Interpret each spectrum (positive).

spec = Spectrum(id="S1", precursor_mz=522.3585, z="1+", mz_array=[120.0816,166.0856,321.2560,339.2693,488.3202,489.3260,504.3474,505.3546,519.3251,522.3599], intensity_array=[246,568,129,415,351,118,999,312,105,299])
The ion is C33H48NO4+. Eluted at 320 s.
Candidates, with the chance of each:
CC(CCC(=O)NC(Cc1ccccc1)C(=O)O)C1CCC2C3CC=C4CC(O)CCC4(C)C3CCC12C as [M+H]+ (0.43)
Phenylalanine conjugated chenodeoxycholic acid, CC(CCC(=O)NC(Cc1ccccc1)C(=O)O)C1CCC2C3C(O)CC4CC(O)CCC4(C)C3CCC12C as [M+H-H2O]+ (0.04)
not listed (0.53)
Peak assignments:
120.0816: C8H10N+
166.0856: C9H12NO2+
321.2560: C24H33+
504.3474: C33H46NO3+ (loss of H2O)
505.3546: C33H47NO3+•
522.3599: C33H48NO4+ precursor

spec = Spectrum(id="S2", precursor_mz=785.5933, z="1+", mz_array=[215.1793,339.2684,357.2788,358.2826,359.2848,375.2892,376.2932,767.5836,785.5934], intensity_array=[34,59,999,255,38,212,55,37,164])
The ion is C48H81O8+. Eluted at 321 s.
Peak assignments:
339.2684: C24H35O+
357.2788: C24H37O2+
375.2892: C24H39O3+
785.5934: C48H81O8+ precursor

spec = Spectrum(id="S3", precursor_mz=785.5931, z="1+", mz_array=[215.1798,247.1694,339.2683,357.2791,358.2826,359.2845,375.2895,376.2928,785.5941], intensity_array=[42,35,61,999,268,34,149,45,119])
The ion is C48H81O8+. Eluted at 322 s.
Peak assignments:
215.1798: C16H23+
339.2683: C24H35O+
357.2791: C24H37O2+
375.2895: C24H39O3+
785.5941: C48H81O8+ precursor

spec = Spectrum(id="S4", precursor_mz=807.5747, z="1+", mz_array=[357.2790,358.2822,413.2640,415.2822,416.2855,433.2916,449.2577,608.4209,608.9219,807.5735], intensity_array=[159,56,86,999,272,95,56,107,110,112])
The ion is C48H80NaO8+. Eluted at 322 s.
Peak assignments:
357.2790: C24H37O2+
433.2916: C24H42NaO5+
807.5735: C48H80NaO8+ precursor

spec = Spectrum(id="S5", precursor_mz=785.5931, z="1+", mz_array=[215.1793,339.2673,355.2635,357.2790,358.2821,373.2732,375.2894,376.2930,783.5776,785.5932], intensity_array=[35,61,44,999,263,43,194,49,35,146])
The ion is C48H81O8+. Class: Steroids and steroid derivatives. Eluted at 323 s.
Peak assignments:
339.2673: C24H35O+
355.2635: C24H35O2+
357.2790: C24H37O2+
373.2732: C24H37O3+
375.2894: C24H39O3+
785.5932: C48H81O8+ precursor

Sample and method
Source: Homo sapiens
Acquired on: maXis
Study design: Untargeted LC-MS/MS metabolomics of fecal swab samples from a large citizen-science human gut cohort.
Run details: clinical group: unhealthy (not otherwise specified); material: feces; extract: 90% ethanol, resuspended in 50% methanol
Study: AmericanGut3K dataset
Repository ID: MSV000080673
